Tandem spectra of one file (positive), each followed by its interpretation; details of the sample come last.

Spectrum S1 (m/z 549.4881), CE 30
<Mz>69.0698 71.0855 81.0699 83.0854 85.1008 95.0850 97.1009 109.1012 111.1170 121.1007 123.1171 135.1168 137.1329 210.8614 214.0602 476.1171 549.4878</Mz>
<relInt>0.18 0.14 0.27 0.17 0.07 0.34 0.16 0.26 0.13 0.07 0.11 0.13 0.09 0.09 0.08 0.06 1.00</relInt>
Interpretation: C35H65O4+; most likely C35H66O5 as [M+H-H2O]+. No structure assigned. (p = 0.92). Retention time: 20.9 min.
Peak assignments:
69.0698: C5H9+
71.0855: C5H11+
81.0699: C6H9+
83.0854: C6H11+
85.1008: C6H13+
95.0850: C7H11+
97.1009: C7H13+
109.1012: C8H13+
111.1170: C8H15+
121.1007: C9H13+
123.1171: C9H15+
135.1168: C10H15+
137.1329: C10H17+
549.4878: precursor

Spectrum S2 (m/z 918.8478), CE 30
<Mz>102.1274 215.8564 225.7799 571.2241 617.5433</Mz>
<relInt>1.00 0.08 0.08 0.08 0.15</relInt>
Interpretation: Ion formula C58H112NO6+; adduct and structure open. Likely class: Glycerolipids. (p = 0.95). Retention time: 21.0 min.

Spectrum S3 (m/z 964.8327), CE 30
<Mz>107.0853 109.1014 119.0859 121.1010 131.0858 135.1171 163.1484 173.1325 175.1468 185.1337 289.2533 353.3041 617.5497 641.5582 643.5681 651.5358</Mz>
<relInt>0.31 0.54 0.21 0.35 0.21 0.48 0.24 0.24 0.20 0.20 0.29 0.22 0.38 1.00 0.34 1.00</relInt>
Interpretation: Ion formula C62H110NO6+; adduct and structure open. (p = 0.92). Retention time: 21.0 min.
Peak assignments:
107.0853: C8H11+
109.1014: C8H13+
119.0859: C9H11+
121.1010: C9H13+
131.0858: C10H11+
135.1171: C10H15+
163.1484: C12H19+
173.1325: C13H17+
353.3041: C22H41O3+
617.5497: C40H73O4+
643.5681: C45H73NO+•

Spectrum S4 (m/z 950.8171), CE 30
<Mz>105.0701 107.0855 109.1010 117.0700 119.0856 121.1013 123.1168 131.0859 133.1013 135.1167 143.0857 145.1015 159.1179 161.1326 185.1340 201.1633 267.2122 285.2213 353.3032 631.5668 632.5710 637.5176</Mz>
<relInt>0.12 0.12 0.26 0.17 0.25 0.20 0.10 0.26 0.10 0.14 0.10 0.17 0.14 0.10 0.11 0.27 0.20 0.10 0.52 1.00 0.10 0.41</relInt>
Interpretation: Ion formula C61H108NO6+; adduct and structure open. Likely class: Glycerolipids. (p = 1.00). Retention time: 21.1 min.
Peak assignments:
105.0701: C8H9+
107.0855: C8H11+
109.1010: C8H13+
117.0700: C9H9+
119.0856: C9H11+
121.1013: C9H13+
123.1168: C9H15+
131.0859: C10H11+
133.1013: C10H13+
135.1167: C10H15+
143.0857: C11H11+
145.1015: C11H13+
161.1326: C12H17+
201.1633: C15H21+
285.2213: C20H29O+
637.5176: C42H69O4+

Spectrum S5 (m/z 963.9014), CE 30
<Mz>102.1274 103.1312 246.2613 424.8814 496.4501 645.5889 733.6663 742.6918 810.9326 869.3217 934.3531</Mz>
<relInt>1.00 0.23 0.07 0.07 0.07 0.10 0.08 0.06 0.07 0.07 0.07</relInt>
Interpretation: Unassigned. Retention time: 21.1 min.

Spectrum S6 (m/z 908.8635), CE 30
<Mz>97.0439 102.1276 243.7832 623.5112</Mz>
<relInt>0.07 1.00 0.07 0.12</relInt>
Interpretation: Ion formula C57H114NO6+; adduct and structure open. (p = 1.00). Retention time: 21.1 min.

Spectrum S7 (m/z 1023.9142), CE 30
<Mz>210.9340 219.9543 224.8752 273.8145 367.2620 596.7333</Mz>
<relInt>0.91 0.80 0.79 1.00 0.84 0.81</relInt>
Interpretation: No annotation. Retention time: 21.1 min.

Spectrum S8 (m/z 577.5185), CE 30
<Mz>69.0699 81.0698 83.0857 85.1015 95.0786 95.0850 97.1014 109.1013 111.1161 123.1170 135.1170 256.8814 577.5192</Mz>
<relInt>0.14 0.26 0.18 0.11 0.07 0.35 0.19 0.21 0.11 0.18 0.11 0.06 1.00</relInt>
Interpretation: Ion formula C37H69O4+; adduct and structure open. (p = 1.00). Retention time: 21.1 min.
Peak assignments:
69.0699: C5H9+
81.0698: C6H9+
83.0857: C6H11+
85.1015: C6H13+
95.0850: C7H11+
97.1014: C7H13+
109.1013: C8H13+
111.1161: C8H15+
123.1170: C9H15+
135.1170: C10H15+
577.5192: precursor

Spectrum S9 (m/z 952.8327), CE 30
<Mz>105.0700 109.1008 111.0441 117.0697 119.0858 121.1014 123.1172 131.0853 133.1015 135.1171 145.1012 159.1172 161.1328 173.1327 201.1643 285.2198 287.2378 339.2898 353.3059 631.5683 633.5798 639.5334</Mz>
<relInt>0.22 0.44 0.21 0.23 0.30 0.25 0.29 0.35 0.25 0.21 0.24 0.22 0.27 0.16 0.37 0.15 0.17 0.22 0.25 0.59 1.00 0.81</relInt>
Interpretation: Ion formula C61H110NO6+; adduct and structure open. (p = 1.00). Retention time: 21.2 min.
Peak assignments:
105.0700: C8H9+
109.1008: C8H13+
111.0441: C6H7O2+
117.0697: C9H9+
119.0858: C9H11+
121.1014: C9H13+
123.1172: C9H15+
131.0853: C10H11+
133.1015: C10H13+
135.1171: C10H15+
145.1012: C11H13+
159.1172: C12H15+
161.1328: C12H17+
173.1327: C13H17+
201.1643: C15H21+
339.2898: C21H39O3+
631.5683: C44H73NO+•
633.5798: C41H77O4+
639.5334: C42H71O4+

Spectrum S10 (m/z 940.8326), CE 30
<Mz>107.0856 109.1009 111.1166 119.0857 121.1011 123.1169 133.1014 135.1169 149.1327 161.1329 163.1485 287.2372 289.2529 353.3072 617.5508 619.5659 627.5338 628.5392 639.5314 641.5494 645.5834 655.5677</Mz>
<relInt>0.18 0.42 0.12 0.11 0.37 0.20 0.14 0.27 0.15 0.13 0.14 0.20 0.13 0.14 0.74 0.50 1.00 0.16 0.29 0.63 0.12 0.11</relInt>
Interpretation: C60H110NO6+; most likely C60H106O6 as [M+NH4]+. No structure assigned. (p = 0.98). Retention time: 21.2 min.
Peak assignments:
107.0856: C8H11+
109.1009: C8H13+
111.1166: C8H15+
119.0857: C9H11+
121.1011: C9H13+
123.1169: C9H15+
133.1014: C10H13+
135.1169: C10H15+
149.1327: C11H17+
161.1329: C12H17+
163.1485: C12H19+
287.2372: C20H31O+
289.2529: C20H33O+
353.3072: C25H39N+•
617.5508: C40H73O4+
619.5659: C40H75O4+
627.5338: C41H71O4+
641.5494: C42H73O4+

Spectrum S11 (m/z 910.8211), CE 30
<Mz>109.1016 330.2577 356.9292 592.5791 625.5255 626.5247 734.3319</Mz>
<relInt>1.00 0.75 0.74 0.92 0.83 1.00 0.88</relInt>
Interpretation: No confident match or formula. Retention time: 21.3 min.

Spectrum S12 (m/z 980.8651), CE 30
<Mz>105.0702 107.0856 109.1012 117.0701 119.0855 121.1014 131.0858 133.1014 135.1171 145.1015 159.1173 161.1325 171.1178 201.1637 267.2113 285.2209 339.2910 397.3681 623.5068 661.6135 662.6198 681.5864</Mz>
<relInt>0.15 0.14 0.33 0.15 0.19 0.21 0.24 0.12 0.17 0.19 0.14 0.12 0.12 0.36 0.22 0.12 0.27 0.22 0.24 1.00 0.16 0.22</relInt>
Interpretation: Ion formula C63H114NO6+; adduct and structure open. (p = 0.99). Retention time: 21.3 min.
Peak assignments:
105.0702: C8H9+
107.0856: C8H11+
109.1012: C8H13+
117.0701: C9H9+
119.0855: C9H11+
121.1014: C9H13+
131.0858: C10H11+
133.1014: C10H13+
135.1171: C10H15+
145.1015: C11H13+
159.1173: C12H15+
161.1325: C12H17+
201.1637: C15H21+
285.2209: C20H29O+
339.2910: C24H37N+•
397.3681: C25H49O3+
661.6135: C43H81O4+

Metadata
Species: Caenorhabditis elegans
MS platform: Thermo Orbitrap ID-X Tribrid
Method: positive mode lipidomics, C18
Material: whole worms (day 1 adults)
Medium: NGM plates with OP50, 51 mM NaCl
Genotype: wild type
Time: day 1 adult
Run details: sample source: C.Elegans tissue
Study: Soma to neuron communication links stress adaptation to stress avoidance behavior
